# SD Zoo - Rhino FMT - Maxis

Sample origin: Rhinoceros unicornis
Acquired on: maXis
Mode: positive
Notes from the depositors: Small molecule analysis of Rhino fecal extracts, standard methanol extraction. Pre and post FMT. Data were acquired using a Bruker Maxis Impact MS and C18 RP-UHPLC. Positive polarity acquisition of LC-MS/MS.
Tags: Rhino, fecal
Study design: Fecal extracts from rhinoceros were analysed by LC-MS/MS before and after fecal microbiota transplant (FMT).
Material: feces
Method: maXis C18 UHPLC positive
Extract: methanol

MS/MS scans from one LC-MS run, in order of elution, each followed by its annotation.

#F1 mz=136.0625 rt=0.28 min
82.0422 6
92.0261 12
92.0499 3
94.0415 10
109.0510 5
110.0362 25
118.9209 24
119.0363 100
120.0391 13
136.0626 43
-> Composition C5H6N5+; not identified further. Likely class: Imidazopyrimidines.
Peaks:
136.0626 = C5H6N5+ (precursor)
119.0363 = C5H3N4+ (NH3 lost)
109.0510 = C4H5N4+ (HCN lost)
94.0415 = C4H4N3+ (CH2N2 lost)
92.0261 = C4H2N3+ (CH4N2 lost)

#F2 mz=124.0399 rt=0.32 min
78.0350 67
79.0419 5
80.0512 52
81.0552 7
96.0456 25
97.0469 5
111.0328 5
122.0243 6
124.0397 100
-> Composition C6H6NO2+; not identified further. Likely class: Pyridines and derivatives.
Peaks:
124.0397 = C6H6NO2+ (precursor)
96.0456 = C5H6NO+ (CO lost)
80.0512 = C5H6N+ (CO2 lost)
78.0350 = C5H4N+ (CH2O2 lost)

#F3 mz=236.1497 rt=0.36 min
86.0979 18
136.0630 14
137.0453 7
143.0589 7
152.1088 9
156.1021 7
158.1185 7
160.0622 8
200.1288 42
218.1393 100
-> Likely formula C10H21NO5 ([M+H]+, ion C10H22NO5+).
Peaks:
218.1393 = C10H20NO4+ (H2O lost)
200.1288 = C10H18NO3+ (2 H2O lost)
158.1185 = C8H16NO2+ (C2H6O3 lost)
156.1021 = C8H14NO2+ (C2H8O3 lost)
152.1088 = C9H14NO+ (CH8O4 lost)
137.0453 = C4H9O5+ (C6H13N lost)
86.0979 = C5H12N+

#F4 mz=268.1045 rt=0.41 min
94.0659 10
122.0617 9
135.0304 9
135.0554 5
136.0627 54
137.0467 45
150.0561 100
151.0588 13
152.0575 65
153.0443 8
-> Likely formula C10H13N5O4 ([M+H]+, ion C10H14N5O4+).
Ranked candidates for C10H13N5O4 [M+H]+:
2'-Deoxyguanosine, N=c1nc(O)c2ncn(C3CC(O)C(CO)O3)c2[nH]1 0.30
Nc1nc(=O)c2ncn(C3OC(CO)CC3O)c2[nH]1 0.06
something else 0.64
Peaks:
152.0575 = C5H6N5O+
150.0561 = C8H8NO2+
137.0467 = C5H5N4O+
136.0627 = C5H6N5+
135.0554 = C7H7N2O+
135.0304 = C5H3N4O+
122.0617 = C7H8NO+
94.0659 = C6H8N+

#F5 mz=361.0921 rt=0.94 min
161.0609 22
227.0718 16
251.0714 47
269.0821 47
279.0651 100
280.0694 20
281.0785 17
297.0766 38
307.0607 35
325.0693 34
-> Likely formula C18H16O8 ([M+H]+, ion C18H17O8+).
Peaks:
307.0607 = C18H11O5+ (3 H2O lost)
297.0766 = C17H13O5+ (CH2O2 + H2O lost)
279.0651 = C17H11O4+ (CH6O4 lost)
269.0821 = C16H13O4+ (C2H4O4 lost)
251.0714 = C16H11O3+
227.0718 = C14H11O3+
161.0609 = C10H9O2+

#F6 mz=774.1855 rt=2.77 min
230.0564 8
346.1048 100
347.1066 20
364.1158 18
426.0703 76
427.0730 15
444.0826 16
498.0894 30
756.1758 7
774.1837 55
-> No confident match or formula.

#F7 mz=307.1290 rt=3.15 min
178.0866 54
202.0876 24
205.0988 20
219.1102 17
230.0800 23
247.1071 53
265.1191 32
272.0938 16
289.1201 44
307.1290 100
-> Composition C15H19N2O5+; not identified further.
Peaks:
307.1290 = C15H19N2O5+ (precursor)
289.1201 = C15H17N2O4+ (H2O lost)
272.0938 = C15H14NO4+ (H2O + NH3 lost)
265.1191 = C13H17N2O4+ (C2H2O lost)
247.1071 = C13H15N2O3+ (C2H4O2 lost)
205.0988 = C11H13N2O2+
202.0876 = C12H12NO2+
178.0866 = C10H12NO2+

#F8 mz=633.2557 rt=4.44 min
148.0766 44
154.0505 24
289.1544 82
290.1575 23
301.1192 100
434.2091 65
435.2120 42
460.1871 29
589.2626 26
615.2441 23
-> Likely formula C33H36N4O9 ([M+H]+, ion C33H37N4O9+).
Peaks:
615.2441 = C33H35N4O8+ (H2O lost)
434.2091 = C25H28N3O4+
301.1192 = C16H17N2O4+
154.0505 = C7H8NO3+
148.0766 = C9H10NO+

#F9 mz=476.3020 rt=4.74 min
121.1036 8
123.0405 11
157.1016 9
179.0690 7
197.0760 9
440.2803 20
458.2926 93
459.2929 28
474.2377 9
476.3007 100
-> Composition C27H42NO6+; not identified further.
Peaks:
476.3007 = C27H42NO6+ (precursor)
458.2926 = C27H40NO5+ (H2O lost)
440.2803 = C27H38NO4+ (2 H2O lost)
157.1016 = C12H13+

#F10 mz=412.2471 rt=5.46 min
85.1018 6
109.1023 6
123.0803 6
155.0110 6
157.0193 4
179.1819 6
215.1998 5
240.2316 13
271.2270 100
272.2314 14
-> Fragments are those of a lysophosphatidylethanolamine. Mass fits LPE 13:0, C18H38NO7P, as [M+H]+.
Peaks:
271.2270 = C16H31O3+
240.2316 = C15H30NO+
179.1819 = C13H23+
155.0110 = C3H8O5P+
123.0803 = C8H11O+
109.1023 = C8H13+
85.1018 = C6H13+

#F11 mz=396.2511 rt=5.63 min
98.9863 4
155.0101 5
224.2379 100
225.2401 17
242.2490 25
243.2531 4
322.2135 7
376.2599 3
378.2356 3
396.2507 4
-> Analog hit: LPE O-16:1 | [M+H]+ | delta -42.0470 | -C3H6. 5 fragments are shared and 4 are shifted. Likely C18H38NO6P, observed as [M+H]+. Most simply C3H6 fewer (shorter chain), position undetermined. The link is tentative.
Peaks:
396.2507 = C18H39NO6P+ (precursor)
322.2135 = C15H33NO4P+ (C3H6O2 lost)
242.2490 = C15H32NO+
224.2379 = C15H30N+
155.0101 = C3H8O5P+

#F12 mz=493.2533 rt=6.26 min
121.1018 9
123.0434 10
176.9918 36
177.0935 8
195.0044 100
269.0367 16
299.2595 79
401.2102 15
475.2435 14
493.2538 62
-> Lipid LPG 15:0 (C21H43O9P, [M+Na]+); chains and positions are not fixed.
Peaks:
493.2538 = C21H43NaO9P+ (precursor)
475.2435 = C21H41NaO8P+ (H2O lost)
299.2595 = C18H35O3+
195.0044 = C3H9NaO6P+
177.0935 = C11H13O2+
121.1018 = C9H13+
